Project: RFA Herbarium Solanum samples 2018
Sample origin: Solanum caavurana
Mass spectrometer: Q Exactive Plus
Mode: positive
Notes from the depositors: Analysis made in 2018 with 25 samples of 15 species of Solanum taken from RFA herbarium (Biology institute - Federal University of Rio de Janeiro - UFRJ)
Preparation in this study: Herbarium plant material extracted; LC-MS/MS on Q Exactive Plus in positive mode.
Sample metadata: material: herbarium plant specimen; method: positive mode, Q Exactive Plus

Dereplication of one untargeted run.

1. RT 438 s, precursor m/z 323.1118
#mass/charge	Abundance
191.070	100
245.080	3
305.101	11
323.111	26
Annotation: The ion is C16H19O7+. (p = 0.96).
Annotated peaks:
  323.111 C16H19O7+ (precursor)
  305.101 C16H17O6+ (loss of H2O)
  191.070 C11H11O3+ (loss of C5H8O4)

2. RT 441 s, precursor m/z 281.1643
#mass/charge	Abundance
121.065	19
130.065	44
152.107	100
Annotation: Likely formula C18H20N2O ([M+H]+, ion C18H21N2O+). (p = 0.93).
Annotated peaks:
  152.107 C9H14NO+ (loss of C9H7N)
  130.065 C9H8N+ (loss of C9H13NO)
  121.065 C8H9O+ (loss of C10H12N2)

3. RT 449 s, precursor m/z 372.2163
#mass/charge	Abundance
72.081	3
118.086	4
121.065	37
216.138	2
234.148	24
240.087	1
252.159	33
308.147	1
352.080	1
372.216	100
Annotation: The ion is C22H30NO4+. (p = 0.96).
Annotated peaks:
  372.216 C22H30NO4+ (precursor)
  252.159 C14H22NO3+ (loss of C8H8O)
  234.148 C14H20NO2+ (loss of C8H10O2)
  216.138 C14H18NO+ (loss of C8H12O3)
  121.065 C8H9O+
  118.086 C5H12NO2+
  72.081 C4H10N+

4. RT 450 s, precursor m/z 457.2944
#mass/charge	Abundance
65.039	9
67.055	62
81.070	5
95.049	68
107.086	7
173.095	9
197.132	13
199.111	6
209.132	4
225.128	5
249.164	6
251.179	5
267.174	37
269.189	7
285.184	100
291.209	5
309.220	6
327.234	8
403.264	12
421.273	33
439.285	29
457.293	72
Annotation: The ion is C28H41O5+. Class: Steroids and steroid derivatives. (p = 1.00).
Annotated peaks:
  457.293 C28H41O5+ (precursor)
  439.285 C28H39O4+ (loss of H2O)
  421.273 C28H37O3+ (loss of 2 H2O)
  309.220 C22H29O+ (loss of C6H12O4)
  285.184 C19H25O2+ (loss of C9H16O3)
  269.189 C19H25O+ (loss of C9H16O4)
  267.174 C19H23O+ (loss of C9H18O4)
  251.179 C19H23+
  249.164 C19H21+
  225.128 C16H17O+
  209.132 C16H17+
  199.111 C14H15O+
  197.132 C15H17+
  173.095 C12H13O+
  107.086 C8H11+
  95.049 C6H7O+
  81.070 C6H9+
  67.055 C5H7+
  65.039 C5H5+

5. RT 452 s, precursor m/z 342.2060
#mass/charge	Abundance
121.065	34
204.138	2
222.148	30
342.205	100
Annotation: The ion is C21H28NO3+. (p = 0.98).
Annotated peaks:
  342.205 C21H28NO3+ (precursor)
  222.148 C13H20NO2+ (loss of C8H8O)
  204.138 C13H18NO+ (loss of C8H10O2)
  121.065 C8H9O+

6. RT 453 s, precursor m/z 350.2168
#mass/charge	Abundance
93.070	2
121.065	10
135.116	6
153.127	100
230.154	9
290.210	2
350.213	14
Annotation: The ion is C16H32NO7+. (p = 0.95).
Annotated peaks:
  350.213 C16H32NO7+ (precursor)
  230.154 C15H20NO+ (loss of CH12O6)
  153.127 C10H17O+ (loss of C6H15NO6)
  135.116 C10H15+
  121.065 C8H9O+

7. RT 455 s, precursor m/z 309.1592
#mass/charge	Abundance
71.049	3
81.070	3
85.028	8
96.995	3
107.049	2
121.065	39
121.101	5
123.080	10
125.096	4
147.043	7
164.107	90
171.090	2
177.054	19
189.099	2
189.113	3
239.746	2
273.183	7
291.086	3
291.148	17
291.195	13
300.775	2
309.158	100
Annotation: Likely formula C19H20N2O2 ([M+H]+, ion C19H21N2O2+). (p = 0.90).
Annotated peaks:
  309.158 C19H21N2O2+ (precursor)
  164.107 C10H14NO+ (loss of C9H7NO)
  147.043 C9H7O2+ (loss of C10H14N2)
  125.096 C8H13O+ (loss of C11H8N2O)
  123.080 C8H11O+ (loss of C11H10N2O)
  121.101 C9H13+ (loss of C10H8N2O2)
  121.065 C8H9O+ (loss of C11H12N2O)
  85.028 C4H5O2+

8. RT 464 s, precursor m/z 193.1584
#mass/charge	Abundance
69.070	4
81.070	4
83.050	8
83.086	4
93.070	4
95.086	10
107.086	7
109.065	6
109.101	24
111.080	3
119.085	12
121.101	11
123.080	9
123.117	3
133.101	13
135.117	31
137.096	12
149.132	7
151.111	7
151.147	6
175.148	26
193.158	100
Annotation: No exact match. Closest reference: 12-Hydroxy lauric acid, O=C(O)CCCCCCCCCCCO ([M+H-2H2O]+ 181.1587), shifted by +12.0000 (+C). That gives C13H21O+. Treat the relationship as a lead only.
Annotated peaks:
  193.158 C13H21O+ (precursor)
  175.148 C13H19+ (loss of H2O)
  151.147 C11H19+ (loss of C2H2O)
  151.111 C10H15O+ (loss of C3H6)
  149.132 C11H17+ (loss of C2H4O)
  137.096 C9H13O+ (loss of C4H8)
  135.117 C10H15+ (loss of C3H6O)
  133.101 C10H13+ (loss of C3H8O)
  123.117 C9H15+ (loss of C4H6O)
  123.080 C8H11O+ (loss of C5H10)
  121.101 C9H13+ (loss of C4H8O)
  119.085 C9H11+ (loss of C4H10O)
  111.080 C7H11O+ (loss of C6H10)
  109.101 C8H13+ (loss of C5H8O)
  109.065 C7H9O+ (loss of C6H12)
  107.086 C8H11+ (loss of C5H10O)
  95.086 C7H11+ (loss of C6H10O)
  93.070 C7H9+ (loss of C6H12O)
  83.086 C6H11+ (loss of C7H10O)
  83.050 C5H7O+ (loss of C8H14)
  81.070 C6H9+ (loss of C7H12O)
  69.070 C5H9+ (loss of C8H12O)

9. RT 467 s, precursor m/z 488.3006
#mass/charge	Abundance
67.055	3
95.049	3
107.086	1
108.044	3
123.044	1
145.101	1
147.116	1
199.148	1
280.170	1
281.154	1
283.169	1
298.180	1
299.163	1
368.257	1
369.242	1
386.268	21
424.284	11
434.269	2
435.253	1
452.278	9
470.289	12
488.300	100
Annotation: Best ion formula, uncertain: C28H42NO6+. (p = 0.61).
Annotated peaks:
  488.300 C28H42NO6+ (precursor)
  470.289 C28H40NO5+ (loss of H2O)
  452.278 C28H38NO4+ (loss of 2 H2O)
  434.269 C28H36NO3+ (loss of 3 H2O)
  424.284 C27H38NO3+ (loss of CH2O2 + H2O)
  386.268 C24H36NO3+ (loss of C4H6O3)
  369.242 C24H33O3+ (loss of C4H9NO3)
  368.257 C24H34NO2+ (loss of C4H8O4)
  281.154 C19H21O2+
  199.148 C15H19+
  123.044 C7H7O2+
  108.044 C6H6NO+
  107.086 C8H11+
  95.049 C6H7O+
  67.055 C5H7+

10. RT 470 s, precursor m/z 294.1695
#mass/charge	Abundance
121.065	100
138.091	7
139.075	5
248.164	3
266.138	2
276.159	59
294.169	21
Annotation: The ion is C16H24NO4+. (p = 1.00).
Annotated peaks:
  294.169 C16H24NO4+ (precursor)
  276.159 C16H22NO3+ (loss of H2O)
  139.075 C8H11O2+ (loss of C8H13NO2)
  138.091 C8H12NO+ (loss of C8H12O3)
  121.065 C8H9O+ (loss of C8H15NO3)

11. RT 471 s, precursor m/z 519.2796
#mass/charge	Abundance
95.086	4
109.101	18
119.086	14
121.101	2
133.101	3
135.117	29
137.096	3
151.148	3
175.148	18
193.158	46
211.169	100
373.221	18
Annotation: Likely formula C25H42O11 ([M+H]+, ion C25H43O11+). Class: Fatty Acyls. (p = 0.93).
Annotated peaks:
  373.221 C19H33O7+ (loss of C6H10O4)
  211.169 C13H23O2+
  193.158 C13H21O+
  175.148 C13H19+
  135.117 C10H15+
  119.086 C9H11+
  109.101 C8H13+

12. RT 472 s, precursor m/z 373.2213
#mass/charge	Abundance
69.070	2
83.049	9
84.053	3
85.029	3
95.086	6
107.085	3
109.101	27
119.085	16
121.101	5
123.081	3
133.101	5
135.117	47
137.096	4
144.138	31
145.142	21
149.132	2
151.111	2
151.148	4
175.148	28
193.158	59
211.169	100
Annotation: The ion is C19H33O7+. Class: Fatty Acyls. (p = 1.00) May be an in-source fragment of 11.
Annotated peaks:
  211.169 C13H23O2+ (loss of C6H10O5)
  193.158 C13H21O+ (loss of C6H12O6)
  175.148 C13H19+ (loss of C6H14O7)
  137.096 C9H13O+
  135.117 C10H15+
  133.101 C10H13+
  121.101 C9H13+
  119.085 C9H11+
  109.101 C8H13+
  95.086 C7H11+
  83.049 C5H7O+

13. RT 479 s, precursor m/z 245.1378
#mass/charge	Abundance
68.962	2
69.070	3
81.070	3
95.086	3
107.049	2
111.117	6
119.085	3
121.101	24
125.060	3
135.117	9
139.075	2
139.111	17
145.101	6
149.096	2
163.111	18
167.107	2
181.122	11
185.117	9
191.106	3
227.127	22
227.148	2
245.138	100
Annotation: Likely formula C12H20O5 ([M+H]+, ion C12H21O5+). (p = 0.93).
Possible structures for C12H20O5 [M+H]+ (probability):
  Pandangolide 1a, CC1CCCCCC(O)C(=O)C(O)CC(=O)O1 0.09
  6-[5-(carboxymethyl)oxolan-2-yl]hexanoic acid, O=C(O)CCCCCC1CCC(CC(=O)O)O1 0.05
  O=C(O)CCCCCCCC1OC(=O)CC1O 0.03
  other 0.83
Annotated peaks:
  245.138 C12H21O5+ (precursor)
  227.127 C12H19O4+ (loss of H2O)
  191.106 C12H15O2+ (loss of 3 H2O)
  185.117 C10H17O3+ (loss of C2H4O2)
  181.122 C11H17O2+ (loss of CH2O2 + H2O)
  167.107 C10H15O2+ (loss of C2H6O3)
  163.111 C11H15O+ (loss of CH6O4)
  149.096 C10H13O+ (loss of C2H8O4)
  145.101 C11H13+ (loss of CH8O5)
  139.111 C9H15O+ (loss of C3H6O4)
  139.075 C8H11O2+ (loss of C4H10O3)
  135.117 C10H15+ (loss of C2H6O5)
  125.060 C7H9O2+ (loss of C5H12O3)
  121.101 C9H13+ (loss of C3H8O5)
  119.085 C9H11+ (loss of C3H10O5)
  111.117 C8H15+ (loss of C4H6O5)
  107.049 C7H7O+ (loss of C5H14O4)
  95.086 C7H11+ (loss of C5H10O5)
  81.070 C6H9+ (loss of C6H12O5)
  69.070 C5H9+ (loss of C7H12O5)

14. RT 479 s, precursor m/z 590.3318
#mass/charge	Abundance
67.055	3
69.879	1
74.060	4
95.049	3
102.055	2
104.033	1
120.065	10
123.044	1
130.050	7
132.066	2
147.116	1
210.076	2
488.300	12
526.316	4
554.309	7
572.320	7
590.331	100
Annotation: The ion is best explained as C32H48NO9+.
Annotated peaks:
  590.331 C32H48NO9+ (precursor)
  572.320 C32H46NO8+ (loss of H2O)
  554.309 C32H44NO7+ (loss of 2 H2O)
  526.316 C31H44NO6+ (loss of CH2O2 + H2O)
  488.300 C28H42NO6+ (loss of C4H6O3)
  210.076 C10H12NO4+
  147.116 C11H15+
  132.066 C5H10NO3+
  130.050 C5H8NO3+
  123.044 C7H7O2+
  120.065 C4H10NO3+
  104.033 C3H6NO3+
  102.055 C4H8NO2+
  95.049 C6H7O+
  74.060 C3H8NO+
  67.055 C5H7+

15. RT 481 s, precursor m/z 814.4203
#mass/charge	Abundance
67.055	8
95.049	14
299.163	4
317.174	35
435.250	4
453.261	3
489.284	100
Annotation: Likely formula C40H60O16 ([M+NH4]+, ion C40H64NO16+). Class: Steroids and steroid derivatives. (p = 0.98).
Annotated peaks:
  489.284 C28H41O7+
  317.174 C19H25O4+
  95.049 C6H7O+
  67.055 C5H7+

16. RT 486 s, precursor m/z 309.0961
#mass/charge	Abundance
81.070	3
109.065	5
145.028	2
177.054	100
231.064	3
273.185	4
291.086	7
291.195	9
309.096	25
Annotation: The ion is C15H17O7+. Class: Cinnamic acids and derivatives. (p = 0.99).
Annotated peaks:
  309.096 C15H17O7+ (precursor)
  291.086 C15H15O6+ (loss of H2O)
  177.054 C10H9O3+ (loss of C5H8O4)
  109.065 C7H9O+

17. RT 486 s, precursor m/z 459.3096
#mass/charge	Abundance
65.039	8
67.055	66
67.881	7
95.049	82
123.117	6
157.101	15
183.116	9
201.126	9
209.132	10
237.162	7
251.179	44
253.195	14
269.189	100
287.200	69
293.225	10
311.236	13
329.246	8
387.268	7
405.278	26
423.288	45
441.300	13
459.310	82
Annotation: The ion is C28H43O5+. Class: Steroids and steroid derivatives. (p = 1.00).
Annotated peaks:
  459.310 C28H43O5+ (precursor)
  441.300 C28H41O4+ (loss of H2O)
  423.288 C28H39O3+ (loss of 2 H2O)
  405.278 C28H37O2+ (loss of 3 H2O)
  387.268 C28H35O+ (loss of H8O4)
  311.236 C22H31O+ (loss of C6H12O4)
  293.225 C22H29+ (loss of C6H14O5)
  287.200 C19H27O2+ (loss of C9H16O3)
  269.189 C19H25O+ (loss of C9H18O4)
  253.195 C19H25+
  251.179 C19H23+
  209.132 C16H17+
  183.116 C14H15+
  157.101 C12H13+
  123.117 C9H15+
  95.049 C6H7O+
  67.055 C5H7+
  65.039 C5H5+

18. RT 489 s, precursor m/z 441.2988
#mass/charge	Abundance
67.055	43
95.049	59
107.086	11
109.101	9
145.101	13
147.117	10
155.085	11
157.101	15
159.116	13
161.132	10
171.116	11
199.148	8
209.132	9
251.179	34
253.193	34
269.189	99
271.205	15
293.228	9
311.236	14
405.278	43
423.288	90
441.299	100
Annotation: The ion is C28H41O4+. Class: Steroids and steroid derivatives. (p = 1.00).
Annotated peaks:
  441.299 C28H41O4+ (precursor)
  423.288 C28H39O3+ (loss of H2O)
  405.278 C28H37O2+ (loss of 2 H2O)
  311.236 C22H31O+ (loss of C6H10O3)
  271.205 C19H27O+ (loss of C9H14O3)
  269.189 C19H25O+ (loss of C9H16O3)
  251.179 C19H23+ (loss of C9H18O4)
  209.132 C16H17+
  199.148 C15H19+
  171.116 C13H15+
  161.132 C12H17+
  159.116 C12H15+
  157.101 C12H13+
  155.085 C12H11+
  147.117 C11H15+
  145.101 C11H13+
  109.101 C8H13+
  107.086 C8H11+
  95.049 C6H7O+
  67.055 C5H7+

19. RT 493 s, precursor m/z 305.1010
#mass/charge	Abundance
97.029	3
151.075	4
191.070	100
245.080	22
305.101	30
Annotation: The ion is C16H17O6+. (p = 0.91).
Annotated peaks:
  305.101 C16H17O6+ (precursor)
  245.080 C14H13O4+ (loss of C2H4O2)
  191.070 C11H11O3+ (loss of C5H6O3)

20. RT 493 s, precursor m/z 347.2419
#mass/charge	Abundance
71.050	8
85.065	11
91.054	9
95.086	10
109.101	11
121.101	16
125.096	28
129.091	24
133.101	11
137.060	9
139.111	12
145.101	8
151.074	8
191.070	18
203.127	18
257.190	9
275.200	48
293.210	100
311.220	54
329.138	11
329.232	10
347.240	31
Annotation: Likely formula C18H34O6 ([M+H]+, ion C18H35O6+). (p = 0.94).
Annotated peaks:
  347.240 C18H35O6+ (precursor)
  329.232 C18H33O5+ (loss of H2O)
  293.210 C18H29O3+ (loss of 3 H2O)
  275.200 C18H27O2+ (loss of H8O4)
  257.190 C18H25O+ (loss of H10O5)
  203.127 C10H19O4+ (loss of C8H16O2)
  151.074 C9H11O2+ (loss of C9H24O4)
  145.101 C11H13+
  139.111 C9H15O+
  137.060 C8H9O2+
  133.101 C10H13+
  129.091 C7H13O2+
  125.096 C8H13O+
  121.101 C9H13+
  109.101 C8H13+
  95.086 C7H11+
  91.054 C7H7+
  85.065 C5H9O+
  71.050 C4H7O+
